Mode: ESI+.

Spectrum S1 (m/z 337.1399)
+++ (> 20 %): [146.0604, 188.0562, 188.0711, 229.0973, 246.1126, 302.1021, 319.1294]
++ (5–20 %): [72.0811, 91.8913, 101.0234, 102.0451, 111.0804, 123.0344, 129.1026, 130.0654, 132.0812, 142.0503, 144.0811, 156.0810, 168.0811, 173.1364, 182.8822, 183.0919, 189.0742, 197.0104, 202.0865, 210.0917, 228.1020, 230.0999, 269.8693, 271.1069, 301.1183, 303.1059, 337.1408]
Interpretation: Likely formula C16H20N2O6 ([M+H]+, ion C16H21N2O6+). Observed at 70 s.
Fragment ions: 72.0811 C4H10N+ | 101.0234 C4H5O3+ | 111.0804 C7H11O+ | 129.1026 C6H13N2O+ | 130.0654 C9H8N+ | 132.0812 C9H10N+ | 142.0503 C6H8NO3+ (loss of C10H13NO3) | 144.0811 C10H10N+ (loss of C6H11NO6) | 146.0604 C9H8NO+ (loss of C7H13NO5) | 156.0810 C11H10N+ (loss of C5H11NO6) | 168.0811 C12H10N+ (loss of C4H11NO6) | 183.0919 C12H11N2+ (loss of C4H10O6) | 188.0562 C7H10NO5+ (loss of C9H11NO) | 188.0711 C11H10NO2+ (loss of C5H11NO4) | 202.0865 C12H12NO2+ (loss of C4H9NO4) | 210.0917 C14H12NO+ (loss of C2H9NO5) | 228.1020 C14H14NO2+ (loss of C2H7NO4) | 229.0973 C13H13N2O2+ (loss of C3H8O4) | 246.1126 C14H16NO3+ (loss of C2H5NO3) | 301.1183 C16H17N2O4+ (loss of 2 H2O) | 302.1021 C16H16NO5+ (loss of H2O + NH3) | 319.1294 C16H19N2O5+ (loss of H2O) | 337.1408 C16H21N2O6+ precursor
Chance of each structure for C16H20N2O6 [M+H]+: NC(Cc1cn(C2OCC(O)C(O)C2O)c2ccccc12)C(=O)O, p=0.08 | NC(Cc1c(C2OCC(O)C(O)C2O)[nH]c2ccccc12)C(=O)O, p=0.08 | NC(Cc1cn(C2OC(CO)C(O)C2O)c2ccccc12)C(=O)O (in silico), p=0.05 | O=C(O)C1Cc2c([nH]c3ccccc23)C(C(O)C(O)C(O)CO)N1, p=0.05 | other, p=0.74

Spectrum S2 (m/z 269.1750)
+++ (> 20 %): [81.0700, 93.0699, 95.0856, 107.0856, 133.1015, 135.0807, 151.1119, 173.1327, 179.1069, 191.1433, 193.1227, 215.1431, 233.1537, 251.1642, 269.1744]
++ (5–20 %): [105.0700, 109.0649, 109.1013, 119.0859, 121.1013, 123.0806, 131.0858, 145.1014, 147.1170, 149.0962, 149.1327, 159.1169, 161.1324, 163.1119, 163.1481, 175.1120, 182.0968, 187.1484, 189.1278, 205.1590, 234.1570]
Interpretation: Level 3: related to the [M+H-H2O]+ ion of Dihydroartemisinin, CC1CCC2C(C)C(O)OC3OC4(C)CCC1C32OO4, with +H2 (+2.0157 Da). (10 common, 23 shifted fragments) Ion formula C15H25O4+. The scaffold is a hypothesis. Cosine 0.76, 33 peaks. Observed at 141 s.
Fragment ions: 81.0700 C6H9+ (loss of C9H16O4) | 93.0699 C7H9+ (loss of C8H16O4) | 95.0856 C7H11+ (loss of C8H14O4) | 105.0700 C8H9+ (loss of C7H16O4) | 107.0856 C8H11+ (loss of C7H14O4) | 109.0649 C7H9O+ (loss of C8H16O3) | 109.1013 C8H13+ (loss of C7H12O4) | 119.0859 C9H11+ (loss of C6H14O4) | 121.1013 C9H13+ (loss of C6H12O4) | 123.0806 C8H11O+ (loss of C7H14O3) | 131.0858 C10H11+ (loss of C5H14O4) | 133.1015 C10H13+ (loss of C5H12O4) | 135.0807 C9H11O+ (loss of C6H14O3) | 145.1014 C11H13+ (loss of C4H12O4) | 147.1170 C11H15+ (loss of C4H10O4) | 149.0962 C10H13O+ (loss of C5H12O3) | 149.1327 C11H17+ (loss of C4H8O4) | 151.1119 C10H15O+ (loss of C5H10O3) | 159.1169 C12H15+ (loss of C3H10O4) | 161.1324 C12H17+ (loss of C3H8O4) | 163.1119 C11H15O+ (loss of C4H10O3) | 163.1481 C12H19+ (loss of C3H6O4) | 173.1327 C13H17+ (loss of C2H8O4) | 175.1120 C12H15O+ (loss of C3H10O3) | 187.1484 C14H19+ (loss of CH6O4) | 189.1278 C13H17O+ (loss of C2H8O3) | 191.1433 C13H19O+ (loss of C2H6O3) | 193.1227 C12H17O2+ (loss of C3H8O2) | 205.1590 C14H21O+ (loss of CH2O2 + H2O) | 215.1431 C15H19O+ (loss of 3 H2O) | 233.1537 C15H21O2+ (loss of 2 H2O) | 251.1642 C15H23O3+ (loss of H2O) | 269.1744 C15H25O4+ precursor

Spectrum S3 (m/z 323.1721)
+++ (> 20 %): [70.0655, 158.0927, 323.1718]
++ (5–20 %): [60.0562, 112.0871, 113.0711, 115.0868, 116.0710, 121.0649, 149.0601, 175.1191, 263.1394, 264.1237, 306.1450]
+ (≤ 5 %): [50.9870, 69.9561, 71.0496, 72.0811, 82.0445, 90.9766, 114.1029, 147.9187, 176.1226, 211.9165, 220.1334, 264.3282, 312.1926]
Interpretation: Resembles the [M+H]+ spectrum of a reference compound (NC(=NCCCC(N)C(=O)O)NC(=O)CCc1ccccc1, m/z 307.1765); the precursor differs by +O. 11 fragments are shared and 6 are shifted. Formula C15H22N4O4, [M+H]+. Reads as an extra oxygen (hydroxylated or oxidized form). The scaffold is a hypothesis. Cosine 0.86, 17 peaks. Observed at 75 s.
Fragment ions: 70.0655 C4H8N+ | 71.0496 C4H7O+ | 72.0811 C4H10N+ | 112.0871 C5H10N3+ | 113.0711 C5H9N2O+ | 114.1029 C5H12N3+ | 115.0868 C5H11N2O+ | 116.0710 C5H10NO2+ | 121.0649 C8H9O+ | 149.0601 C9H9O2+ (loss of C6H14N4O2) | 158.0927 C6H12N3O2+ (loss of C9H11NO2) | 175.1191 C6H15N4O2+ (loss of C9H8O2) | 220.1334 C13H18NO2+ (loss of C2H5N3O2) | 263.1394 C14H19N2O3+ (loss of CH4N2O) | 264.1237 C14H18NO4+ (loss of CH5N3) | 306.1450 C15H20N3O4+ (loss of NH3) | 323.1718 C15H23N4O4+ precursor

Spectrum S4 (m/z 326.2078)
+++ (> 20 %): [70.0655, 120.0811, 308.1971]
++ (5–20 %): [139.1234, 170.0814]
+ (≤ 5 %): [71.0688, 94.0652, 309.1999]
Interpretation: Likely formula C16H27N3O4 ([M+H]+, ion C16H28N3O4+). Observed at 63 s.
Fragment ions: 70.0655 C4H8N+ | 120.0811 C8H10N+ | 139.1234 C8H15N2+ (loss of C8H13NO4) | 170.0814 C8H12NO3+ (loss of C8H16N2O) | 308.1971 C16H26N3O3+ (loss of H2O)
Chance of each structure for C16H27N3O4 [M+H]+: Ile-Pro-Pro, CCC(C)C(N)C(=O)N1CCCC1C(=O)N1CCCC1C(=O)O, p=0.18 | Leu-Pro-Pro, CC(C)CC(N)C(=O)N1CCCC1C(=O)N1CCCC1C(=O)O, p=0.11 | Pro-Ile-Pro, CCC(C)C(NC(=O)C1CCCN1)C(=O)N1CCCC1C(=O)O, p=0.03 | other, p=0.68

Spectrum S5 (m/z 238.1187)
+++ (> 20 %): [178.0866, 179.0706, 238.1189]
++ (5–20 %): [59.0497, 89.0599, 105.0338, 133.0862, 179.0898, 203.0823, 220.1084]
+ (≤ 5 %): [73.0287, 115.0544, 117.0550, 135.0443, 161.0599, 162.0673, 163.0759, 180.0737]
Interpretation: Likely formula C11H15N3O3 ([M+H]+, ion C11H16N3O3+). Observed at 92 s.
Fragment ions: 59.0497 C3H7O+ (loss of C8H9N3O2) | 105.0338 C7H5O+ (loss of C4H11N3O2) | 115.0544 C9H7+ (loss of C2H9N3O3) | 178.0866 C10H12NO2+ (loss of CH4N2O) | 179.0706 C10H11O3+ (loss of CH5N3) | 203.0823 C11H11N2O2+ (loss of H2O + NH3) | 220.1084 C11H14N3O2+ (loss of H2O) | 238.1189 C11H16N3O3+ precursor

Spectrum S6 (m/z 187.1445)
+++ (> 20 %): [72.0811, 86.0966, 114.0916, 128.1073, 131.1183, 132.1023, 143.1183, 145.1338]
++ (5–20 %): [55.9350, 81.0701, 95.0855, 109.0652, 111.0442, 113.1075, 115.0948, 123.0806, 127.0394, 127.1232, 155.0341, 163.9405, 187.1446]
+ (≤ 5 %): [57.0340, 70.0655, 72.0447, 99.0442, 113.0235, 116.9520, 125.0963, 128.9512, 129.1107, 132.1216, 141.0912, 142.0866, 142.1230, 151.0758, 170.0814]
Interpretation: Likely formula C9H18N2O2 ([M+H]+, ion C9H19N2O2+). Class: Carboxylic acids and derivatives. Observed at 43 s.
Fragment ions: 72.0447 C3H6NO+ (loss of C6H13NO) | 72.0811 C4H10N+ (loss of C5H9NO2) | 81.0701 C6H9+ (loss of C3H10N2O2) | 86.0966 C5H12N+ (loss of C4H7NO2) | 95.0855 C7H11+ (loss of C2H8N2O2) | 109.0652 C7H9O+ (loss of C2H10N2O) | 113.1075 C6H13N2+ (loss of C3H6O2) | 114.0916 C6H12NO+ (loss of C3H7NO) | 123.0806 C8H11O+ (loss of CH8N2O) | 127.1232 C7H15N2+ (loss of C2H4O2) | 128.1073 C7H14NO+ (loss of C2H5NO) | 131.1183 C6H15N2O+ (loss of C3H4O) | 132.1023 C6H14NO2+ (loss of C3H5N) | 141.0912 C8H13O2+ (loss of CH6N2) | 142.1230 C8H16NO+ (loss of CH3NO) | 143.1183 C7H15N2O+ (loss of C2H4O) | 145.1338 C7H17N2O+ (loss of C2H2O) | 187.1446 C9H19N2O2+ precursor
Chance of each structure for C9H18N2O2 [M+H]+: N-(4-acetamidobutyl)propanamide, CCC(=O)NCCCCNC(C)=O (in silico), p=0.23 | other, p=0.77

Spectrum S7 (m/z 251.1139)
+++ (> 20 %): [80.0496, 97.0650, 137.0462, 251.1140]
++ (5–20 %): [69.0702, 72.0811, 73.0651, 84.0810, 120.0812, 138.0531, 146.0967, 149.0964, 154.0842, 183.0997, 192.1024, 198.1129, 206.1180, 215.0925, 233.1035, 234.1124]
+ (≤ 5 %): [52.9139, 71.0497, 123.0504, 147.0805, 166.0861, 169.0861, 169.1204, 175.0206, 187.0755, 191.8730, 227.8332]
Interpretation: Ion formula probably C11H15N4O3+. Observed at 58 s.
Fragment ions: 69.0702 C5H9+ (loss of C6H6N4O3) | 72.0811 C4H10N+ (loss of C7H5N3O3) | 73.0651 C4H9O+ (loss of C7H6N4O2) | 80.0496 C5H6N+ (loss of C6H9N3O3) | 84.0810 C5H10N+ (loss of C6H5N3O3) | 97.0650 C6H9O+ (loss of C5H6N4O2) | 120.0812 C8H10N+ (loss of C3H5N3O3) | 137.0462 C5H5N4O+ (loss of C6H10O2) | 138.0531 C5H6N4O+• | 146.0967 C10H12N+ (loss of CH3N3O3) | 166.0861 C9H12NO2+ (loss of C2H3N3O) | 169.0861 C9H13O3+ (loss of C2H2N4) | 215.0925 C11H11N4O+ (loss of 2 H2O) | 233.1035 C11H13N4O2+ (loss of H2O) | 251.1140 C11H15N4O3+ precursor

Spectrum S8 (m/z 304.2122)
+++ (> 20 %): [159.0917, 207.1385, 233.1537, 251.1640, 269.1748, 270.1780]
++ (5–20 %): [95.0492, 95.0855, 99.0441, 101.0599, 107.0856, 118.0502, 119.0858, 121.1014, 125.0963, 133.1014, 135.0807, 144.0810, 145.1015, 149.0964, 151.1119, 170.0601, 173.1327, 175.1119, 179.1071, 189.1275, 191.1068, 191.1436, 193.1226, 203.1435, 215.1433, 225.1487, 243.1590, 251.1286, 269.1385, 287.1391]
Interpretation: Likely formula C15H26O5 ([M+NH4]+, ion C15H30NO5+). Observed at 141 s.
Fragment ions: 95.0492 C6H7O+ | 95.0855 C7H11+ | 99.0441 C5H7O2+ | 101.0599 C5H9O2+ | 107.0856 C8H11+ (loss of C7H19NO5) | 119.0858 C9H11+ (loss of C6H19NO5) | 121.1014 C9H13+ (loss of C6H17NO5) | 125.0963 C8H13O+ (loss of C7H17NO4) | 133.1014 C10H13+ (loss of C5H17NO5) | 135.0807 C9H11O+ (loss of C6H19NO4) | 145.1015 C11H13+ (loss of C4H17NO5) | 149.0964 C10H13O+ (loss of C5H17NO4) | 151.1119 C10H15O+ (loss of C5H15NO4) | 173.1327 C13H17+ (loss of C2H13NO5) | 175.1119 C12H15O+ (loss of C3H15NO4) | 189.1275 C13H17O+ (loss of C2H13NO4) | 191.1068 C12H15O2+ (loss of C3H15NO3) | 191.1436 C13H19O+ (loss of C2H11NO4) | 193.1226 C12H17O2+ (loss of C3H13NO3) | 203.1435 C14H19O+ (loss of CH11NO4) | 207.1385 C13H19O2+ (loss of C2H11NO3) | 215.1433 C15H19O+ (loss of H11NO4) | 225.1487 C13H21O3+ (loss of C2H9NO2) | 233.1537 C15H21O2+ (loss of H9NO3) | 243.1590 C13H23O4+ (loss of C2H7NO) | 251.1640 C15H23O3+ (loss of 2 H2O + NH3) | 269.1748 C15H25O4+ (loss of H2O + NH3)

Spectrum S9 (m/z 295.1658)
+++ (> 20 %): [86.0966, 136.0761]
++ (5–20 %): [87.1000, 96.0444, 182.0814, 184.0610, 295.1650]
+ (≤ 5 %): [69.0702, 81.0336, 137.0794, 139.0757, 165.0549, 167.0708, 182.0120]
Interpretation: [M+H]+ of C15H22N2O4: H-Leu-Tyr-OH, CC(C)CC(N)C(=O)NC(Cc1ccc(O)cc1)C(=O)O, or an isomer much like it. Class: Carboxylic acids and derivatives. Observed at 129 s.
Fragment ions: 86.0966 C5H12N+ | 96.0444 C5H6NO+ (loss of C10H17NO3) | 136.0761 C8H10NO+ (loss of C7H13NO3) | 139.0757 C8H11O2+ (loss of C7H12N2O2) | 182.0814 C9H12NO3+ (loss of C6H11NO) | 184.0610 C8H10NO4+ (loss of C7H13N) | 295.1650 C15H23N2O4+ precursor
Chance of each structure for C15H22N2O4 [M+H]+: H-Leu-Tyr-OH, CC(C)CC(N)C(=O)NC(Cc1ccc(O)cc1)C(=O)O, p=0.44 | Ile-Tyr, CCC(C)C(N)C(=O)NC(Cc1ccc(O)cc1)C(=O)O, p=0.07 | other, p=0.49

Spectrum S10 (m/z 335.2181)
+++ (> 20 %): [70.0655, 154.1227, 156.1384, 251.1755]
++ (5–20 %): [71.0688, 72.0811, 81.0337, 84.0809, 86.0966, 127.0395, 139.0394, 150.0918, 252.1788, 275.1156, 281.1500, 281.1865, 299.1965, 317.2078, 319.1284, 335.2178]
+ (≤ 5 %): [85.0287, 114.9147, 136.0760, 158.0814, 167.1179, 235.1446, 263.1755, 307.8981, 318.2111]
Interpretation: Likely formula C15H30N2O6 ([M+H]+, ion C15H31N2O6+). Observed at 39 s.
Fragment ions: 70.0655 C4H8N+ | 72.0811 C4H10N+ | 81.0337 C5H5O+ | 84.0809 C5H10N+ | 86.0966 C5H12N+ | 127.0395 C6H7O3+ | 136.0760 C8H10NO+ (loss of C7H21NO5) | 139.0394 C7H7O3+ (loss of C8H24N2O3) | 150.0918 C9H12NO+ (loss of C6H19NO5) | 154.1227 C9H16NO+ (loss of C6H15NO5) | 156.1384 C9H18NO+ (loss of C6H13NO5) | 158.0814 C7H12NO3+ (loss of C8H19NO3) | 167.1179 C9H15N2O+ (loss of C6H16O5) | 235.1446 C13H19N2O2+ (loss of C2H12O4) | 251.1755 C14H23N2O2+ (loss of CH8O4) | 263.1755 C15H23N2O2+ (loss of H8O4) | 281.1865 C15H25N2O3+ (loss of 3 H2O) | 299.1965 C15H27N2O4+ (loss of 2 H2O) | 317.2078 C15H29N2O5+ (loss of H2O) | 335.2178 C15H31N2O6+ precursor

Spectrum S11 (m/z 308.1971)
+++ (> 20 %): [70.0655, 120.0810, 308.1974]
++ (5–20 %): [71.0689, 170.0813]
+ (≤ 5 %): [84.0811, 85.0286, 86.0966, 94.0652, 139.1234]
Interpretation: Ion formula probably C16H26N3O3+. Observed at 79 s.
Fragment ions: 70.0655 C4H8N+ | 94.0652 C6H8N+ | 120.0810 C8H10N+ (loss of C8H16N2O3) | 170.0813 C8H12NO3+ (loss of C8H14N2) | 308.1974 C16H26N3O3+ precursor

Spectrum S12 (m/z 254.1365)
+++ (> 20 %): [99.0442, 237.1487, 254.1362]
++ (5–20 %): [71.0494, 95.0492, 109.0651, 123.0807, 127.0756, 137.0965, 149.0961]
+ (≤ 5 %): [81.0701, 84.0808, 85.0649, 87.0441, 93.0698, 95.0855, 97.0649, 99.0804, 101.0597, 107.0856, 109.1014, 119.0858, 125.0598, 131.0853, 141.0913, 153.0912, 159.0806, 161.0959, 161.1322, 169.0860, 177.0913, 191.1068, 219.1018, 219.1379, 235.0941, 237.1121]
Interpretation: Composition C11H21NNaO4+; not identified further. Another ion of the same compound would help confirm this. Observed at 152 s.
Fragment ions: 71.0494 C4H7O+ (loss of C7H14NNaO3) | 81.0701 C6H9+ (loss of C5H12NNaO4) | 84.0808 C5H10N+ (loss of C6H11NaO4) | 85.0649 C5H9O+ (loss of C6H12NNaO3) | 87.0441 C4H7O2+ (loss of C7H14NNaO2) | 93.0698 C7H9+ (loss of C4H12NNaO4) | 95.0492 C6H7O+ (loss of C5H14NNaO3) | 95.0855 C7H11+ (loss of C4H10NNaO4) | 97.0649 C6H9O+ (loss of C5H12NNaO3) | 99.0442 C5H7O2+ (loss of C6H14NNaO2) | 99.0804 C6H11O+ (loss of C5H10NNaO3) | 101.0597 C5H9O2+ (loss of C6H12NNaO2) | 107.0856 C8H11+ (loss of C3H10NNaO4) | 109.0651 C7H9O+ (loss of C4H12NNaO3) | 109.1014 C8H13+ (loss of C3H8NNaO4) | 119.0858 C9H11+ (loss of C2H10NNaO4) | 123.0807 C8H11O+ (loss of C3H10NNaO3) | 125.0598 C7H9O2+ (loss of C4H12NNaO2) | 127.0756 C7H11O2+ (loss of C4H10NNaO2) | 131.0853 C10H11+ (loss of CH10NNaO4) | 137.0965 C9H13O+ (loss of C2H8NNaO3) | 141.0913 C8H13O2+ (loss of C3H8NNaO2) | 149.0961 C10H13O+ (loss of CH8NNaO3) | 153.0912 C9H13O2+ (loss of C2H8NNaO2) | 159.0806 C11H11O+ (loss of H10NNaO3) | 161.0959 C11H13O+ (loss of H8NNaO3) | 169.0860 C9H13O3+ (loss of C2H8NNaO) | 177.0913 C11H13O2+ (loss of H8NNaO2) | 254.1362 C11H21NNaO4+ precursor

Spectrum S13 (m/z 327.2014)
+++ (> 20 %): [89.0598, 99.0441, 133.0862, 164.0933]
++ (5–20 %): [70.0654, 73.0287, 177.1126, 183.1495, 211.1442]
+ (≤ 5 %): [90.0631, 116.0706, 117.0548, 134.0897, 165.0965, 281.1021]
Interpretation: [M+H]+ of C14H30O8: heptaethylene glycol, OCCOCCOCCOCCOCCOCCOCCO. Class: Organooxygen compounds. Observed at 135 s.
Fragment ions: 73.0287 C3H5O2+ | 89.0598 C4H9O2+ (piece *CCOCCO) | 99.0441 C5H7O2+ | 117.0548 C5H9O3+ | 133.0862 C6H13O3+ (piece *CCOCCOCCO) | 177.1126 C8H17O4+ (piece *CCOCCOCCOCCO)
Chance of each structure for C14H30O8 [M+H]+: heptaethylene glycol, OCCOCCOCCOCCOCCOCCOCCO, p=0.94 | other, p=0.06

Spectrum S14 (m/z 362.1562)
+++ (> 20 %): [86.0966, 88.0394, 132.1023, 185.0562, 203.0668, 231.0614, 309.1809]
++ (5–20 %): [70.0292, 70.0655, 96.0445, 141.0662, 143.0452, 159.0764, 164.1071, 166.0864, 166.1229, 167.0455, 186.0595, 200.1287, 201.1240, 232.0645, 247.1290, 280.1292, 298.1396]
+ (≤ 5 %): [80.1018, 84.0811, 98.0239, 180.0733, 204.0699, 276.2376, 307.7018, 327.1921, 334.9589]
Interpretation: Likely formula C14H23N3O8 ([M+H]+, ion C14H24N3O8+). Class: Polypeptides. Observed at 55 s.
Fragment ions: 70.0292 C3H4NO+ | 70.0655 C4H8N+ | 84.0811 C5H10N+ | 86.0966 C5H12N+ | 88.0394 C3H6NO2+ | 96.0445 C5H6NO+ | 132.1023 C6H14NO2+ | 141.0662 C6H9N2O2+ | 143.0452 C5H7N2O3+ | 159.0764 C6H11N2O3+ | 164.1071 C10H14NO+ (loss of C4H10N2O7) | 166.0864 C9H12NO2+ (loss of C5H12N2O6) | 166.1229 C10H16NO+ (loss of C4H8N2O7) | 167.0455 C7H7N2O3+ (loss of C7H17NO5) | 185.0562 C7H9N2O4+ (loss of C7H15NO4) | 200.1287 C10H18NO3+ (loss of C4H6N2O5) | 201.1240 C9H17N2O3+ (loss of C5H7NO5) | 203.0668 C7H11N2O5+ (loss of C7H13NO3) | 231.0614 C8H11N2O6+ (loss of C6H13NO2) | 247.1290 C10H19N2O5+ (loss of C4H5NO3) | 280.1292 C13H18N3O4+ (loss of CH6O4) | 298.1396 C13H20N3O5+ (loss of CH2O2 + H2O)
Chance of each structure for C14H23N3O8 [M+H]+: Asp-Asp-Leu, CC(C)CC(NC(=O)C(CC(=O)O)NC(=O)C(N)CC(=O)O)C(=O)O, p=0.07 | Asp-Asp-Ile, CCC(C)C(NC(=O)C(CC(=O)O)NC(=O)C(N)CC(=O)O)C(=O)O, p=0.07 | other, p=0.86

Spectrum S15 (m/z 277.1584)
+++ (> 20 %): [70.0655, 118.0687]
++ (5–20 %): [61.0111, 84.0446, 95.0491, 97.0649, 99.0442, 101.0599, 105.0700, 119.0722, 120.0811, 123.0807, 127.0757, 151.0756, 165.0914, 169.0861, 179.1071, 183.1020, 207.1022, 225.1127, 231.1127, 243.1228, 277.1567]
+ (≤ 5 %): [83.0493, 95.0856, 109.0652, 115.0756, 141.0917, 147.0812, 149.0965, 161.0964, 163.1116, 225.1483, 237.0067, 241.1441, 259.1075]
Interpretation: Likely formula C12H24N2O3S ([M+H]+, ion C12H25N2O3S+). Class: Carboxylic acids and derivatives. Observed at 132 s.
Fragment ions: 61.0111 C2H5S+ | 70.0655 C4H8N+ | 84.0446 C4H6NO+ (loss of C8H19NO2S) | 95.0491 C6H7O+ (loss of C6H18N2O2S) | 95.0856 C7H11+ (loss of C5H14N2O3S) | 97.0649 C6H9O+ (loss of C6H16N2O2S) | 99.0442 C5H7O2+ (loss of C7H18N2OS) | 101.0599 C5H9O2+ (loss of C7H16N2OS) | 105.0700 C8H9+ (loss of C4H16N2O3S) | 109.0652 C7H9O+ (loss of C5H16N2O2S) | 118.0687 C5H12NS+ (loss of C7H13NO3) | 120.0811 C8H10N+ (loss of C4H15NO3S) | 123.0807 C8H11O+ (loss of C4H14N2O2S) | 127.0757 C7H11O2+ (loss of C5H14N2OS) | 151.0756 C9H11O2+ (loss of C3H14N2OS) | 161.0964 C11H13O+ (loss of CH12N2O2S) | 165.0914 C10H13O2+ (loss of C2H12N2OS) | 169.0861 C9H13O3+ (loss of C3H12N2S) | 179.1071 C11H15O2+ (loss of CH10N2OS) | 183.1020 C10H15O3+ (loss of C2H10N2S) | 277.1567 C12H25N2O3S+ precursor

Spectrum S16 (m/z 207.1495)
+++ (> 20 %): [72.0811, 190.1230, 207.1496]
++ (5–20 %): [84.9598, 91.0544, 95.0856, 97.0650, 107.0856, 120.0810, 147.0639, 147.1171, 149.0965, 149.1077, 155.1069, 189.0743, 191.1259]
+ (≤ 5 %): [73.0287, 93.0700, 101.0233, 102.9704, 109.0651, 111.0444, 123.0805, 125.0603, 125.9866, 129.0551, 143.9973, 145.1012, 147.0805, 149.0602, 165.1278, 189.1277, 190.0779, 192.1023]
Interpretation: Likely formula C12H18N2O ([M+H]+, ion C12H19N2O+). Class: Benzene and substituted derivatives. Observed at 74 s.
Fragment ions: 72.0811 C4H10N+ (loss of C8H9NO) | 91.0544 C7H7+ (loss of C5H12N2O) | 95.0856 C7H11+ (loss of C5H8N2O) | 97.0650 C6H9O+ (loss of C6H10N2) | 107.0856 C8H11+ (loss of C4H8N2O) | 109.0651 C7H9O+ (loss of C5H10N2) | 120.0810 C8H10N+ (loss of C4H9NO) | 147.1171 C11H15+ (loss of CH4N2O) | 149.0965 C10H13O+ (loss of C2H6N2) | 149.1077 C9H13N2+ (loss of C3H6O) | 190.1230 C12H16NO+ (loss of NH3) | 207.1496 C12H19N2O+ precursor
Chance of each structure for C12H18N2O [M+H]+: N-(4-aminobutyl)-2-phenylacetamide, NCCCCNC(=O)Cc1ccccc1 (in silico), p=0.22 | other, p=0.78

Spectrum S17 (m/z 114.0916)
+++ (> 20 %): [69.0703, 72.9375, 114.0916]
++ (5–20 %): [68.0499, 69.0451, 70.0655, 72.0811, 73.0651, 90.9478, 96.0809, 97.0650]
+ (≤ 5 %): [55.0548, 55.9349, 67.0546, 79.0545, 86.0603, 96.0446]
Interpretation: Composition C6H12NO+; not identified further. Observed at 76 s.
Fragment ions: 55.0548 C4H7+ (loss of C2H5NO) | 67.0546 C5H7+ (loss of CH5NO) | 68.0499 C4H6N+ (loss of C2H6O) | 69.0703 C5H9+ (loss of CH3NO) | 70.0655 C4H8N+ (loss of C2H4O) | 72.0811 C4H10N+ (loss of C2H2O) | 73.0651 C4H9O+ (loss of C2H3N) | 96.0809 C6H10N+ (loss of H2O) | 97.0650 C6H9O+ (loss of NH3) | 114.0916 C6H12NO+ precursor

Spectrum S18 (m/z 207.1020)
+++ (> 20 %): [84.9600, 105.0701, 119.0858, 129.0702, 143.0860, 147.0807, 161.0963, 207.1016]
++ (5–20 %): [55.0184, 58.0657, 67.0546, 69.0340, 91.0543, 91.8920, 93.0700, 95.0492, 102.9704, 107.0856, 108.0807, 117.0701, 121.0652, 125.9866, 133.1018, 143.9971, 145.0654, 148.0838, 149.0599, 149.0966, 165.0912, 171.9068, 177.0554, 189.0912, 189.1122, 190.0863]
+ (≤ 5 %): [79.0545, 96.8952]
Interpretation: Ion formula probably C12H15O3+. Observed at 96 s.
Fragment ions: 55.0184 C3H3O+ (loss of C9H12O2) | 67.0546 C5H7+ (loss of C7H8O3) | 69.0340 C4H5O+ (loss of C8H10O2) | 79.0545 C6H7+ (loss of C6H8O3) | 91.0543 C7H7+ (loss of C5H8O3) | 93.0700 C7H9+ (loss of C5H6O3) | 95.0492 C6H7O+ (loss of C6H8O2) | 105.0701 C8H9+ (loss of C4H6O3) | 107.0856 C8H11+ (loss of C4H4O3) | 117.0701 C9H9+ (loss of C3H6O3) | 119.0858 C9H11+ (loss of C3H4O3) | 121.0652 C8H9O+ (loss of C4H6O2) | 129.0702 C10H9+ (loss of C2H6O3) | 133.1018 C10H13+ (loss of C2H2O3) | 143.0860 C11H11+ (loss of CH2O2 + H2O) | 145.0654 C10H9O+ (loss of C2H6O2) | 147.0807 C10H11O+ (loss of C2H4O2) | 149.0599 C9H9O2+ (loss of C3H6O) | 149.0966 C10H13O+ (loss of C2H2O2) | 161.0963 C11H13O+ (loss of CH2O2) | 165.0912 C10H13O2+ (loss of C2H2O) | 177.0554 C10H9O3+ (loss of C2H6) | 189.0912 C12H13O2+ (loss of H2O) | 207.1016 C12H15O3+ precursor

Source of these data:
Source: Homo sapiens
MS platform: Q Exactive
Study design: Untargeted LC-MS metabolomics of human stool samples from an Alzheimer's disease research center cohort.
This injection: material: stool
Data set: U19 Stanford ADRC Samples
